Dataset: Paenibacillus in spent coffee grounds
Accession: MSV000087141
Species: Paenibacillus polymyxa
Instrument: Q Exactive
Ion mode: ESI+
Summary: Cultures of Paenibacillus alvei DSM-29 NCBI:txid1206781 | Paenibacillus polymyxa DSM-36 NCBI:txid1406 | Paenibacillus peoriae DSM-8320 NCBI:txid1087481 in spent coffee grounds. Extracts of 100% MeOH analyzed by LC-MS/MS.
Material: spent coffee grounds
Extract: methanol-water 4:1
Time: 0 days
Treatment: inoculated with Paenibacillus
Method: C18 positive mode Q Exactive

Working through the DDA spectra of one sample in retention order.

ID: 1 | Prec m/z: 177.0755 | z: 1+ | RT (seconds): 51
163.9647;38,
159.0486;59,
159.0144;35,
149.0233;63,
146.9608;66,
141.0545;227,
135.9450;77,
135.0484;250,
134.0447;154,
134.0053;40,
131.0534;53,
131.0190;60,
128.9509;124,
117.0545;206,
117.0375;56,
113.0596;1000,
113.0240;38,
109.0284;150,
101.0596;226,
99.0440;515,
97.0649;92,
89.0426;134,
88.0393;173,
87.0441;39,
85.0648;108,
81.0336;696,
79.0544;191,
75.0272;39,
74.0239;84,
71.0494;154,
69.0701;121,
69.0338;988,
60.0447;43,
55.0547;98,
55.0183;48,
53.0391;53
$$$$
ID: C7H13O5+; most likely C7H12O5 as [M+H]+. No structure assigned.
Peaks:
  141.0545: C7H9O3+
  117.0545: C5H9O3+
  113.0596: C6H9O2+
  109.0284: C6H5O2+
  101.0596: C5H9O2+
  99.0440: C5H7O2+
  97.0649: C6H9O+
  85.0648: C5H9O+
  81.0336: C5H5O+
  79.0544: C6H7+
  71.0494: C4H7O+
  69.0701: C5H9+
  69.0338: C4H5O+
  55.0547: C4H7+
  55.0183: C3H3O+
  53.0391: C4H5+

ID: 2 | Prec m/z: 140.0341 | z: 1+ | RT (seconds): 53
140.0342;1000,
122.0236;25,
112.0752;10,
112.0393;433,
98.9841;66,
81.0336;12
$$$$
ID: C6H6NO3+; most likely C6H5NO3 as [M+H]+. No structure assigned.
Chance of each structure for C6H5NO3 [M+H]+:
  5-Hydroxypicolinic acid, O=C(O)c1ccc(O)cn1 (7%)
  3-hydroxypicolinic acid, O=C(O)c1ncccc1O (4%)
  3-hydroxy-4-oxo-1H-pyridine-2-carbaldehyde, O=Cc1[nH]ccc(=O)c1O (3%)
  none of these (86%)
Peaks:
  140.0342: C6H6NO3+ precursor
  122.0236: C6H4NO2+
  112.0393: C5H6NO2+

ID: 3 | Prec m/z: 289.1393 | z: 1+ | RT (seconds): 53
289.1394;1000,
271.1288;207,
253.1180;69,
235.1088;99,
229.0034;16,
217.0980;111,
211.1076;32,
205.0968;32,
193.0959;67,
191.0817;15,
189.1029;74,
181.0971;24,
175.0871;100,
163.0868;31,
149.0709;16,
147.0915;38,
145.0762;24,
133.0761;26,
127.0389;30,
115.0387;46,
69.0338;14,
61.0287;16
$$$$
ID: C12H21N2O6+; most likely C12H20N2O6 as [M+H]+. No structure assigned. Likely class: Diazines.
Chance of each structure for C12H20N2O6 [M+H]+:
  4-[6-(2,3,4-trihydroxybutyl)pyrazin-2-yl]butane-1,2,3-triol, OCC(O)C(O)Cc1cncc(CC(O)C(O)CO)n1 (13%)
  1-[5-(3,4-dihydroxybutyl)pyrazin-2-yl]butane-1,2,3,4-tetrol, OCC(O)CCc1cnc(C(O)C(O)C(O)CO)cn1 (9%)
  4-[5-(2,3,4-trihydroxybutyl)pyrazin-2-yl]butane-1,2,3-triol, OCC(O)C(O)Cc1cnc(CC(O)C(O)CO)cn1 (in silico) (6%)
  1-[5-(4,4-dihydroxybutyl)pyrazin-2-yl]butane-1,2,3,4-tetrol, OCC(O)C(O)C(O)c1cnc(CCCC(O)O)cn1 (3%)
  none of these (69%)
Peaks:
  289.1394: C12H21N2O6+ precursor
  271.1288: C12H19N2O5+
  253.1180: C12H17N2O4+
  217.0980: C12H13N2O2+
  211.1076: C10H15N2O3+
  205.0968: C11H13N2O2+
  191.0817: C10H11N2O2+
  189.1029: C11H13N2O+
  181.0971: C9H13N2O2+
  175.0871: C10H11N2O+
  163.0868: C9H11N2O+
  149.0709: C8H9N2O+
  147.0915: C9H11N2+
  145.0762: C9H9N2+
  133.0761: C8H9N2+
  127.0389: C6H7O3+
  115.0387: C5H7O3+
  69.0338: C4H5O+
  61.0287: C2H5O2+

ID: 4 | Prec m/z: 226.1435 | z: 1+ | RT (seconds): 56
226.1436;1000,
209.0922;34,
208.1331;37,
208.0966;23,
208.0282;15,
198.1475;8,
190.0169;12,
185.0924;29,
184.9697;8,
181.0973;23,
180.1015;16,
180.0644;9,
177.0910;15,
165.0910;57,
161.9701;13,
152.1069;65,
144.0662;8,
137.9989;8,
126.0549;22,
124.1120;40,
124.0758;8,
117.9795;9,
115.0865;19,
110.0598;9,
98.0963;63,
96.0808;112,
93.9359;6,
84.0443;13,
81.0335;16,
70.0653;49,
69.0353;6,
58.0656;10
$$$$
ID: The ion is C12H20NO3+.
Peaks:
  226.1436: C12H20NO3+ precursor
  208.1331: C12H18NO2+
  180.1015: C10H14NO2+
  177.0910: C11H13O2+
  165.0910: C10H13O2+
  152.1069: C9H14NO+
  144.0662: C6H10NO3+
  126.0549: C6H8NO2+
  124.1120: C8H14N+
  124.0758: C7H10NO+
  110.0598: C6H8NO+
  98.0963: C6H12N+
  96.0808: C6H10N+
  84.0443: C4H6NO+
  81.0335: C5H5O+
  70.0653: C4H8N+
  58.0656: C3H8N+

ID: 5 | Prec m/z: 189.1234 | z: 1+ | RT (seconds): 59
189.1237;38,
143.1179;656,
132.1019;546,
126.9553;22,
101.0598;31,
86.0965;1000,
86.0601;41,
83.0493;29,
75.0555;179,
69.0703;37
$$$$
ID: C8H17N2O3+; most likely C8H16N2O3 as [M+H]+. No structure assigned. Likely class: Carboxylic acids and derivatives.
Chance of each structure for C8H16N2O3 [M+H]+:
  Gly-Ile, CCC(C)C(NC(=O)CN)C(=O)O (15%)
  Gly-Leu, CC(C)CC(NC(=O)CN)C(=O)O (12%)
  none of these (73%)
Peaks:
  189.1237: C8H17N2O3+ precursor
  143.1179: C7H15N2O+
  132.1019: C6H14NO2+
  86.0965: C5H12N+
  86.0601: C4H8NO+
  75.0555: C2H7N2O+

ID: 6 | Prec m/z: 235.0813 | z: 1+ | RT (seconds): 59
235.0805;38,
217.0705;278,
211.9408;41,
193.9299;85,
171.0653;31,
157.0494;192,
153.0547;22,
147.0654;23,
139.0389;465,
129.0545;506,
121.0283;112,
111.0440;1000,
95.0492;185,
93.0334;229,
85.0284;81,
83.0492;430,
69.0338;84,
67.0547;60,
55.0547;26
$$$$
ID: The ion is C9H15O7+. Likely class: Organooxygen compounds.
Peaks:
  235.0805: C9H15O7+ precursor
  217.0705: C9H13O6+
  157.0494: C7H9O4+
  139.0389: C7H7O3+
  129.0545: C6H9O3+
  121.0283: C7H5O2+
  111.0440: C6H7O2+
  95.0492: C6H7O+
  93.0334: C6H5O+
  85.0284: C4H5O2+
  83.0492: C5H7O+
  69.0338: C4H5O+
  67.0547: C5H7+

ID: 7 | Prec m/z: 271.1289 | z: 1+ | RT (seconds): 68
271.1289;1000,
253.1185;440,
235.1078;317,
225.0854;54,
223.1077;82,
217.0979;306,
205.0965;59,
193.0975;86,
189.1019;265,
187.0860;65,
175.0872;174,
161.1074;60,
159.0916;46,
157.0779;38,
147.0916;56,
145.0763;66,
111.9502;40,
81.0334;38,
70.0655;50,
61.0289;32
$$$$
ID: C12H19N2O5+; most likely C12H18N2O5 as [M+H]+. No structure assigned.
Chance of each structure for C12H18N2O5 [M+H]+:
  OCC(O)C=Cc1cnc(CC(O)C(O)CO)cn1 (27%)
  none of these (73%)
Peaks:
  271.1289: C12H19N2O5+ precursor
  253.1185: C12H17N2O4+
  235.1078: C12H15N2O3+
  223.1077: C11H15N2O3+
  217.0979: C12H13N2O2+
  205.0965: C11H13N2O2+
  193.0975: C10H13N2O2+
  189.1019: C11H13N2O+
  187.0860: C11H11N2O+
  175.0872: C10H11N2O+
  161.1074: C10H13N2+
  159.0916: C10H11N2+
  147.0916: C9H11N2+
  145.0763: C9H9N2+
  81.0334: C5H5O+
  70.0655: C4H8N+
  61.0289: C2H5O2+

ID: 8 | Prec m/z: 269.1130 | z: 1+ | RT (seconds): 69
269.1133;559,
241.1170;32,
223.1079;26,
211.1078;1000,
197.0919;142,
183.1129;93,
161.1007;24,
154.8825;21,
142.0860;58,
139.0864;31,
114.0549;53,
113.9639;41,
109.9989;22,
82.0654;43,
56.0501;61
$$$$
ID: C12H17N2O5+; most likely C12H16N2O5 as [M+H]+. No structure assigned.
Peaks:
  269.1133: C12H17N2O5+ precursor
  211.1078: C10H15N2O3+
  197.0919: C9H13N2O3+
  183.1129: C9H15N2O2+
  142.0860: C7H12NO2+
  114.0549: C5H8NO2+
  82.0654: C5H8N+
  56.0501: C3H6N+

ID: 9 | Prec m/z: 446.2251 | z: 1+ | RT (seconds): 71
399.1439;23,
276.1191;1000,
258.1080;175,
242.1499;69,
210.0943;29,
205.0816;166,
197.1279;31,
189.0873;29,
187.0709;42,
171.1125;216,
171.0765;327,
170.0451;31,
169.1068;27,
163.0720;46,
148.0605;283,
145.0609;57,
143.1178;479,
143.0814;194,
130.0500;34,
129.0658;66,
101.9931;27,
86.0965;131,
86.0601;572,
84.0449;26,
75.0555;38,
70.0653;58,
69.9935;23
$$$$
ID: C18H32N5O8+; most likely C18H31N5O8 as [M+H]+. No structure assigned.
Chance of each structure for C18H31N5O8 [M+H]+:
  CC(C)CC(NC(=O)CN)C(=O)N1CC(O)CC1C(=O)NCC(=O)NC(CO)C(=O)O (in silico) (7%)
  CCC(C)C(NC(=O)CN)C(=O)N1CC(O)CC1C(=O)NCC(=O)NC(CO)C(=O)O (in silico) (4%)
  none of these (89%)
Peaks:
  276.1191: C10H18N3O6+
  258.1080: C10H16N3O5+
  242.1499: C11H20N3O3+
  205.0816: C7H13N2O5+
  187.0709: C7H11N2O4+
  171.1125: C8H15N2O2+
  171.0765: C7H11N2O3+
  163.0720: C5H11N2O4+
  148.0605: C5H10NO4+
  145.0609: C5H9N2O3+
  143.1178: C7H15N2O+
  143.0814: C6H11N2O2+
  129.0658: C5H9N2O2+
  86.0965: C5H12N+
  86.0601: C4H8NO+
  70.0653: C4H8N+

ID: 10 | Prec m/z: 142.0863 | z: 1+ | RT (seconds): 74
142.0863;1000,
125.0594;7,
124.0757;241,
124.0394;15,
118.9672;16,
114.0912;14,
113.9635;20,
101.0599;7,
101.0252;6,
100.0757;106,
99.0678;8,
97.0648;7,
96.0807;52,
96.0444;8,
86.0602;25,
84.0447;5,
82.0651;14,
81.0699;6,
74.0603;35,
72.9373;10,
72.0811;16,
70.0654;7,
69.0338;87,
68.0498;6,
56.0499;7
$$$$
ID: The ion is C7H12NO2+.
Peaks:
  142.0863: C7H12NO2+ precursor
  124.0757: C7H10NO+
  114.0912: C6H12NO+
  100.0757: C5H10NO+
  96.0807: C6H10N+
  86.0602: C4H8NO+
  82.0651: C5H8N+
  74.0603: C3H8NO+
  72.0811: C4H10N+
  69.0338: C4H5O+

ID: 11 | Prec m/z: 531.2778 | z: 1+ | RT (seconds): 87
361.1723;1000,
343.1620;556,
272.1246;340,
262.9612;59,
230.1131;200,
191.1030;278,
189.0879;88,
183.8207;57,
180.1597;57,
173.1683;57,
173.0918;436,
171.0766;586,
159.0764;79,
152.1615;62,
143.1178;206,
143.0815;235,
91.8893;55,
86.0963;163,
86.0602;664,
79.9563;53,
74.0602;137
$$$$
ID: C22H39N6O9+; most likely C22H38N6O9 as [M+H]+. No structure assigned. Likely class: Carboxylic acids and derivatives.
Peaks:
  361.1723: C14H25N4O7+
  343.1620: C14H23N4O6+
  272.1246: C11H18N3O5+
  230.1131: C9H16N3O4+
  173.0918: C7H13N2O3+
  171.0766: C7H11N2O3+
  159.0764: C6H11N2O3+
  143.1178: C7H15N2O+
  143.0815: C6H11N2O2+
  86.0963: C5H12N+
  86.0602: C4H8NO+
  74.0602: C3H8NO+

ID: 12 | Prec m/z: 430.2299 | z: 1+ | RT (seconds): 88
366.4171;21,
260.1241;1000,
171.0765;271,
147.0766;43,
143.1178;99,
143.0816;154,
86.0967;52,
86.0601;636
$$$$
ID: C18H32N5O7+; most likely C18H31N5O7 as [M+H]+. No structure assigned. Likely class: Carboxylic acids and derivatives.
Chance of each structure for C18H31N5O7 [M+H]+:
  CC(C)CC(NC(=O)CN)C(=O)N1CC(O)CC1C(=O)NCC(=O)NC(C)C(=O)O (in silico) (8%)
  CCC(C)C(NC(=O)CN)C(=O)N1CC(O)CC1C(=O)NCC(=O)NC(C)C(=O)O (in silico) (3%)
  none of these (89%)
Peaks:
  260.1241: C10H18N3O5+
  171.0765: C7H11N2O3+
  147.0766: C5H11N2O3+
  143.1178: C7H15N2O+
  143.0816: C6H11N2O2+
  86.0967: C5H12N+
  86.0601: C4H8NO+

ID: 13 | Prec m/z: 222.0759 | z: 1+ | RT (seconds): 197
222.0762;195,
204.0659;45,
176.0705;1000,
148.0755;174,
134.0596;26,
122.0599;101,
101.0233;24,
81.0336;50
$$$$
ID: C11H12NO4+; most likely C11H11NO4 as [M+H]+. No structure assigned.
Peaks:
  222.0762: C11H12NO4+ precursor
  204.0659: C11H10NO3+
  176.0705: C10H10NO2+
  148.0755: C9H10NO+
  122.0599: C7H8NO+
  81.0336: C5H5O+

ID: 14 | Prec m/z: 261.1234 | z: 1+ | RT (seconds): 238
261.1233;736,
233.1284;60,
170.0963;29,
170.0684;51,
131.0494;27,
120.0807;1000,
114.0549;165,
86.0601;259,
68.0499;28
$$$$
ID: The ion is C14H17N2O3+. Likely class: Carboxylic acids and derivatives.
Peaks:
  261.1233: C14H17N2O3+ precursor
  233.1284: C13H17N2O2+
  120.0807: C8H10N+
  114.0549: C5H8NO2+
  86.0601: C4H8NO+

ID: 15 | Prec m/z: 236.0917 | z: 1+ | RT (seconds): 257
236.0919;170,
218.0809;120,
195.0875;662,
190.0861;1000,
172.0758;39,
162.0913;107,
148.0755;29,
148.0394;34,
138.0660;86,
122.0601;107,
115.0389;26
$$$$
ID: The ion is C12H14NO4+.
Chance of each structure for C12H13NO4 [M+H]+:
  2-methyl-2-(3-oxo-4H-1,4-benzoxazin-2-yl)propanoic acid, CC(C)(C(=O)O)C1Oc2ccccc2NC1=O (14%)
  none of these (86%)
Peaks:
  236.0919: C12H14NO4+ precursor
  218.0809: C12H12NO3+
  190.0861: C11H12NO2+
  162.0913: C10H12NO+
  122.0601: C7H8NO+

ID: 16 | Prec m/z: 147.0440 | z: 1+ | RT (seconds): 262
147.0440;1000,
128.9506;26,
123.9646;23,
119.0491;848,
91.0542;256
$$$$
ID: The ion is C9H7O2+.
Peaks:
  147.0440: C9H7O2+ precursor
  119.0491: C8H7O+
  91.0542: C7H7+

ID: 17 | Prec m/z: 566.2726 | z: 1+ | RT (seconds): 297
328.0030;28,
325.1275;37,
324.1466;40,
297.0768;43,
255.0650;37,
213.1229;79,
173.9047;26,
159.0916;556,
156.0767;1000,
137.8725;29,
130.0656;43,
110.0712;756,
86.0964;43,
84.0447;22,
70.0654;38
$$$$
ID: C28H36N7O6+; most likely C28H35N7O6 as [M+H]+. No structure assigned. Likely class: Polypeptides.
Chance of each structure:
  CCC(C)C(NC(=O)C1CCC(=O)N1)C(=O)NC(Cc1c[nH]c2ccccc12)C(=O)NC(Cc1cnc[nH]1)C(=O)O as [M+H]+ (in silico) (14%)
  CC(C)CC(NC(=O)C1CCC(=O)N1)C(=O)NC(Cc1c[nH]c2ccccc12)C(=O)NC(Cc1cnc[nH]1)C(=O)O as [M+H]+ (in silico) (4%)
  CCC(C)C(NC(=O)C(N)CCC(=O)O)C(=O)NC(Cc1c[nH]c2ccccc12)C(=O)NC(Cc1cnc[nH]1)C(=O)O as [M+H-H2O]+ (in silico) (3%)
  none of these (79%)
Peaks:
  213.1229: C10H17N2O3+
  159.0916: C10H11N2+
  156.0767: C6H10N3O2+
  130.0656: C9H8N+
  110.0712: C5H8N3+
  86.0964: C5H12N+

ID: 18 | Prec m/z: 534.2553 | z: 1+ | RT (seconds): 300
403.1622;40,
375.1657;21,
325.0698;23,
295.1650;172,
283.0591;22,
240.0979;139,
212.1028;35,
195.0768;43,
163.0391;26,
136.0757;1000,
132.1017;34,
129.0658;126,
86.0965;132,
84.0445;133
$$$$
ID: C25H36N5O8+; most likely C25H35N5O8 as [M+H]+. No structure assigned. Likely class: Polypeptides.
Chance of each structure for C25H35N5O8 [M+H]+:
  CC(C)CC(NC(=O)C(Cc1ccc(O)cc1)NC(=O)C(CCC(N)=O)NC(=O)C1CCC(=O)N1)C(=O)O (in silico) (10%)
  CCC(C)C(NC(=O)C(Cc1ccc(O)cc1)NC(=O)C(CCC(N)=O)NC(=O)C1CCC(=O)N1)C(=O)O (in silico) (3%)
  none of these (87%)
Peaks:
  403.1622: C19H23N4O6+
  295.1650: C15H23N2O4+
  240.0979: C10H14N3O4+
  195.0768: C9H11N2O3+
  136.0757: C8H10NO+
  129.0658: C5H9N2O2+
  86.0965: C5H12N+
  84.0445: C4H6NO+
